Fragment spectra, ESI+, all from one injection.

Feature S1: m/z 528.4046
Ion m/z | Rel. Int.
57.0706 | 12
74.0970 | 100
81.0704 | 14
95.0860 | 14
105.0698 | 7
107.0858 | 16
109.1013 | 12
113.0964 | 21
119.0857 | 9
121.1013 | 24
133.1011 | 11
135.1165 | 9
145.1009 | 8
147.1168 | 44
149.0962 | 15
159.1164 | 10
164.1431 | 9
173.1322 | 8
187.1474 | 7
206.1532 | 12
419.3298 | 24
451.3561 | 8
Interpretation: Composition C33H54NO4+; not identified further. Confidence 0.94. tR 555 s.

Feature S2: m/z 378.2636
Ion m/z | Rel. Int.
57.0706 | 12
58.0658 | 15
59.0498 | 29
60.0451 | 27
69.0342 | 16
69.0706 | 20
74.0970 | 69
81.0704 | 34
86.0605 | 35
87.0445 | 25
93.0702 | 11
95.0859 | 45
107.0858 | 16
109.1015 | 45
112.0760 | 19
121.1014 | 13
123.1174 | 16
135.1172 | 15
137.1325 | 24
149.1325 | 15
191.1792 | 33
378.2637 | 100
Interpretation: Composition C22H36NO4+; not identified further. Confidence 0.96. tR 555 s.

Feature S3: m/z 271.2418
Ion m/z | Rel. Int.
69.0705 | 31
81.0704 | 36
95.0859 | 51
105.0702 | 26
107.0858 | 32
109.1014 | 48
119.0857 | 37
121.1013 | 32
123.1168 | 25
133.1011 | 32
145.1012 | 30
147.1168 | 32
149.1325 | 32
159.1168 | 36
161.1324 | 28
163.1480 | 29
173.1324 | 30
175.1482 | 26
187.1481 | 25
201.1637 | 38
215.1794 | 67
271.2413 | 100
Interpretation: Composition C20H31+; not identified further. Confidence 1.00. tR 567 s.

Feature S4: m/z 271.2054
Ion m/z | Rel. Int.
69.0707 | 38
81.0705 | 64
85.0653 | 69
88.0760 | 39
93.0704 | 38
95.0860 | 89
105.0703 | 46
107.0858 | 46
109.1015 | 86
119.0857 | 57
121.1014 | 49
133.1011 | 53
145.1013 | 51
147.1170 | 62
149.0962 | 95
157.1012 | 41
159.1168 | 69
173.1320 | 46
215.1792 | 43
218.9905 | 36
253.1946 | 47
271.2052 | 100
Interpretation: Composition C19H27O+; not identified further. Confidence 1.00. tR 565 s.

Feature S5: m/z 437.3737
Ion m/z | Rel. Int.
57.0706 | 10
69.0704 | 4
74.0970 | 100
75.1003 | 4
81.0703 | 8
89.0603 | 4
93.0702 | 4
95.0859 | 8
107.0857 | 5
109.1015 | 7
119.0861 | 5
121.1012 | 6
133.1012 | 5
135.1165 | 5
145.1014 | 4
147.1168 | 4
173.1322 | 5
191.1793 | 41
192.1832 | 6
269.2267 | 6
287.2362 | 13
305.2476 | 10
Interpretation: Composition C26H49N2O3+; not identified further. This ion alone may not settle the call. Confidence 0.93. tR 553 s.

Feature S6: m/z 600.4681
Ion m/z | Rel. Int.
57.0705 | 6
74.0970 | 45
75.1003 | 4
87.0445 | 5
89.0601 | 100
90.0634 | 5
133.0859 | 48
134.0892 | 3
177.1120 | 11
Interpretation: Peaks explained: 177.1120 C8H17O4+, 89.0601 C4H9O2+, 87.0445 C4H7O2+, 57.0705 C4H9+. Composition C30H66NO10+; not identified further. Confidence 0.99. tR 568 s.

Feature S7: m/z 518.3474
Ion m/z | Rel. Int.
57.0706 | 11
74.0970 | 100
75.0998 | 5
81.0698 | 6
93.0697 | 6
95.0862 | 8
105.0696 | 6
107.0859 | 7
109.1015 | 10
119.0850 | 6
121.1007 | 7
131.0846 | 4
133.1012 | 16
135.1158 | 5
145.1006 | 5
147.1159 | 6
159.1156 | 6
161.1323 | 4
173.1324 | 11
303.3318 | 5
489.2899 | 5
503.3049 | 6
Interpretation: Composition C30H48NO6+; not identified further. Confidence 0.94. tR 554 s.

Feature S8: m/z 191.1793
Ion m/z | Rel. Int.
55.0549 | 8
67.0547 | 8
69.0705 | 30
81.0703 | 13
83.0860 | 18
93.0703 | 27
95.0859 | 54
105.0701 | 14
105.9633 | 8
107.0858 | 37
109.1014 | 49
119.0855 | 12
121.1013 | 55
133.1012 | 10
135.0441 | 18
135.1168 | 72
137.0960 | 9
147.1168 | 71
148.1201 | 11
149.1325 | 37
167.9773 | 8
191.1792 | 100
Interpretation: Composition C14H23+; not identified further. Confidence 1.00. tR 549 s.

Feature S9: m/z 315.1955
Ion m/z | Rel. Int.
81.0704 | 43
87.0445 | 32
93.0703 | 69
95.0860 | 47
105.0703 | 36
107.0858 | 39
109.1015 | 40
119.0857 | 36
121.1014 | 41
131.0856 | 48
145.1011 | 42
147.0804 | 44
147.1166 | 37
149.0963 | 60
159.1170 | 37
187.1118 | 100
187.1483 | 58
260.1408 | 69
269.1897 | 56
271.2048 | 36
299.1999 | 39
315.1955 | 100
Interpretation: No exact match. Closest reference: FA 20:5;O ([M+H-H2O]+ 301.2162), shifted by +13.9793 (+O -H2). That gives C20H27O3+. Treat the relationship as a lead only. tR 553 s.

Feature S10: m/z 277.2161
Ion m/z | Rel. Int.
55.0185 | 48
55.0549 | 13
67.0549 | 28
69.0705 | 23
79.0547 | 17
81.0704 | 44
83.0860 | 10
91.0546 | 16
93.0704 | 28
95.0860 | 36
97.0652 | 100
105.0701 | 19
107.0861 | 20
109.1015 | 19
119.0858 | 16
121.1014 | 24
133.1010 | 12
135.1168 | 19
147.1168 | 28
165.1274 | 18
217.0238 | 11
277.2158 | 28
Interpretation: Composition C18H29O2+; not identified further. Confidence 1.00. tR 552 s.

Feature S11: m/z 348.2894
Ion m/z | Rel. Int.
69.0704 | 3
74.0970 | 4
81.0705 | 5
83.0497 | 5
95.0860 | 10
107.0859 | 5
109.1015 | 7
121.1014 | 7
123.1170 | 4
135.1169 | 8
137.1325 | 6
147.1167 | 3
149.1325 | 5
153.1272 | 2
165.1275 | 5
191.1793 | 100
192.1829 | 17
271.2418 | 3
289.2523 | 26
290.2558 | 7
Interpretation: Peaks explained: 289.2523 C20H33O+, 191.1793 C14H23+, 95.0860 C7H11+. Composition C22H38NO2+; not identified further. Confidence 0.96. tR 556 s.

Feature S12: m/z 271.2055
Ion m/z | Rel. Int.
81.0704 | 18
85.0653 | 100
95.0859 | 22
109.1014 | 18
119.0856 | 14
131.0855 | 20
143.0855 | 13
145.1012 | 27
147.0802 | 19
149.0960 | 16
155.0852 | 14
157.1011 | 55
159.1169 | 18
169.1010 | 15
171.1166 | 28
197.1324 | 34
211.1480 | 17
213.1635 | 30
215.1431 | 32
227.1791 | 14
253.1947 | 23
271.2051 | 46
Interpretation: Composition C19H27O+; not identified further. Confidence 1.00. tR 553 s.

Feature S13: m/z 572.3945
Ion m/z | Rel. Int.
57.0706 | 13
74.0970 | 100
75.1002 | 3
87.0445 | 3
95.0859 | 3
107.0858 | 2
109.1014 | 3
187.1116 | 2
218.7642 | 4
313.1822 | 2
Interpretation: No annotation. tR 552 s.

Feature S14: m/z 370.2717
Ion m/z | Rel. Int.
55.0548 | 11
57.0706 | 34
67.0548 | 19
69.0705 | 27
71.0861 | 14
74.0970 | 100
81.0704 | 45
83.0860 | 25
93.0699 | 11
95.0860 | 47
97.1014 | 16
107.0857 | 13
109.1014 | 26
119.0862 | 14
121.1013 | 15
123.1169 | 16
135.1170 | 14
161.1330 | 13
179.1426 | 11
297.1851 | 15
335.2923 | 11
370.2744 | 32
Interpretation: Composition C22H37NNaO2+; not identified further. This ion alone may not settle the call. Confidence 0.91. tR 562 s.

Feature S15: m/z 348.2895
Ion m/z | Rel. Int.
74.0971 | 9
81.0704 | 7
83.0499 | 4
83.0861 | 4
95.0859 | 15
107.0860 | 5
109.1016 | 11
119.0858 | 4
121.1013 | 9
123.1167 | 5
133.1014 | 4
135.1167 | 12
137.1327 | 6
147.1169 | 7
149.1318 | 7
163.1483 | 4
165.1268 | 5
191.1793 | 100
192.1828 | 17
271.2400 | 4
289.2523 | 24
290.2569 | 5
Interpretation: Composition C22H38NO2+; not identified further. Confidence 0.96. tR 561 s.

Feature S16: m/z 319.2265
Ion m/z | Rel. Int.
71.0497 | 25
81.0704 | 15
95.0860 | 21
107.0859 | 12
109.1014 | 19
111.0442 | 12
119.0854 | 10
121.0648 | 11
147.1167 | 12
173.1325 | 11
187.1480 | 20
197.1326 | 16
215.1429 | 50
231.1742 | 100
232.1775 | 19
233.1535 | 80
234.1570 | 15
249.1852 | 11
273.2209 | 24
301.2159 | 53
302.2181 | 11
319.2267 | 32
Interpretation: Composition C20H31O3+; not identified further. Confidence 1.00. tR 562 s.

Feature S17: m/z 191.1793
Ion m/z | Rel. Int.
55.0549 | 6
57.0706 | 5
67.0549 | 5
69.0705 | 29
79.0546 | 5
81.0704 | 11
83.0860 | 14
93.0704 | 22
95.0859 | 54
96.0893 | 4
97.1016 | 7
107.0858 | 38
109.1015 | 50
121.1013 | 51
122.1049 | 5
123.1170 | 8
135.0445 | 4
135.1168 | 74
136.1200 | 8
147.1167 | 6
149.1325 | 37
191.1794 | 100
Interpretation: Composition C14H23+; not identified further. May be an in-source fragment. Confidence 1.00. tR 568 s.

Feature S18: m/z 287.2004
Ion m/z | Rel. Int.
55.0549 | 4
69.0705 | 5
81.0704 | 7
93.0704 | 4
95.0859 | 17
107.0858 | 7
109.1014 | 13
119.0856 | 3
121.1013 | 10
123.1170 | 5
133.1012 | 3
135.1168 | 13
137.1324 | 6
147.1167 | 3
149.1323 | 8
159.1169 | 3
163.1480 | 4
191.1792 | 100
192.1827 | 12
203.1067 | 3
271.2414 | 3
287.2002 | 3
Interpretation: Composition C19H27O2+; not identified further. Confidence 0.90. tR 565 s.
Structure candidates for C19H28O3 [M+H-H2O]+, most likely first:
CC(=COC1C=C(C)C(=O)O1)CCC1=C(C)CCCC1(C)C (in silico) 0.13
CC(=COC1C=C(C)C(=O)O1)CCC12CC1(C)CCCC2C 0.04
none of these 0.83

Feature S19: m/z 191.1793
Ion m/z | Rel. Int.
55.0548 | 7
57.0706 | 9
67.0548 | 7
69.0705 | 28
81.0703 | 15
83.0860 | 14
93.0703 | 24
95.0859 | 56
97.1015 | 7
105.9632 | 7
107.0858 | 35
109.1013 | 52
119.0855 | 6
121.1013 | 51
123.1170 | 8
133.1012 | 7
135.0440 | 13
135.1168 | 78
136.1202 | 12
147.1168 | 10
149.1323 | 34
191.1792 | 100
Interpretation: Composition C14H23+; not identified further. Confidence 1.00. tR 563 s.

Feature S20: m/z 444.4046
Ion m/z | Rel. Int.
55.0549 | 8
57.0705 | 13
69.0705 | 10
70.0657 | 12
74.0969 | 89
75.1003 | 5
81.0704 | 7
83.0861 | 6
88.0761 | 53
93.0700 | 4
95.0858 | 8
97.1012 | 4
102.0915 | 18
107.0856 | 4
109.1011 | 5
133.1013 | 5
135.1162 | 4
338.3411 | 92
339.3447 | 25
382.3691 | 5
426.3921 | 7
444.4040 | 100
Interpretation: Peaks explained: 338.3411 C22H44NO+, 69.0705 C5H9+, 57.0705 C4H9+. Best ion formula, uncertain: C26H54NO4+. Confidence 0.78. tR 560 s.

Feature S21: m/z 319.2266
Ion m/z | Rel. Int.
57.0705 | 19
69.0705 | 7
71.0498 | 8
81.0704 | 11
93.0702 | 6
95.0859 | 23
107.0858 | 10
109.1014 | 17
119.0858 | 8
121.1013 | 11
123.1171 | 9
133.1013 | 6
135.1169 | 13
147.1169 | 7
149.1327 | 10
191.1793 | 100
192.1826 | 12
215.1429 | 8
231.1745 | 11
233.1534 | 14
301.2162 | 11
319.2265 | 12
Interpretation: Composition C20H31O3+; not identified further. Confidence 1.00. tR 567 s.

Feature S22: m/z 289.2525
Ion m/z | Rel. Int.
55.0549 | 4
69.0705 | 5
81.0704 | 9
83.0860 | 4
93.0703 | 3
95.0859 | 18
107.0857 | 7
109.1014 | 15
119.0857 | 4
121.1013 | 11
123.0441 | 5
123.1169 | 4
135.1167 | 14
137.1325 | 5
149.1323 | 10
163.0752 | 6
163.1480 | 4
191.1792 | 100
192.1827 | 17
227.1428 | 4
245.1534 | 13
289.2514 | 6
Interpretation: Assigned ions: 191.1792 C14H23+, 95.0859 C7H11+. Composition C20H33O+; not identified further. Confidence 1.00. tR 566 s.

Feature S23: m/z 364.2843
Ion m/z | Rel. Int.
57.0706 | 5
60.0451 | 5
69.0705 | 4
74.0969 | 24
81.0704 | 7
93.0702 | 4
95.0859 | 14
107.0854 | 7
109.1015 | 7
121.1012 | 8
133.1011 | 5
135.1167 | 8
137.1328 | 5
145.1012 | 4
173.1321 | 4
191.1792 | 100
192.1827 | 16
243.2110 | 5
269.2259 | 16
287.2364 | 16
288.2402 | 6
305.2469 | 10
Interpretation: Composition C22H38NO3+; not identified further. Confidence 1.00. tR 548 s.

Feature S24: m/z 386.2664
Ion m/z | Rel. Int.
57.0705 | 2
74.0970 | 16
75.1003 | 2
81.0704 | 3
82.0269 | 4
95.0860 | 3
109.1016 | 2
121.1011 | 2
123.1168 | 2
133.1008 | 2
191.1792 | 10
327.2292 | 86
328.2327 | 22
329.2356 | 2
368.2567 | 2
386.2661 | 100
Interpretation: Composition C22H37NNaO3+; not identified further. This ion alone may not settle the call. Confidence 0.98. tR 548 s.

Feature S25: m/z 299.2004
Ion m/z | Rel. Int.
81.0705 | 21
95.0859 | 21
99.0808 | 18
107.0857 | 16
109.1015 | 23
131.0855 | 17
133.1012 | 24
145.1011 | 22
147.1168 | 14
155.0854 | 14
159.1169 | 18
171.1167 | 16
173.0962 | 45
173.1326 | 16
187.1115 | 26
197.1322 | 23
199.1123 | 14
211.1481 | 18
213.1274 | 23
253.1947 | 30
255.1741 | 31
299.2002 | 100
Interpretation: Fragments: 255.1741 C18H23O+, 173.0962 C12H13O+. Composition C20H27O2+; not identified further. Confidence 1.00. tR 564 s.

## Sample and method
Source given for the study: environmental samples
MS platform: Q Exactive HF
Preparation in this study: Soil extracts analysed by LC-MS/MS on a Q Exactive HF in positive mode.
Material: forest soil
Method: positive mode LC-MS/MS, Q Exactive HF
Setting: forest
Data set: Tuebingen Forest Soil Meta-Metabolome
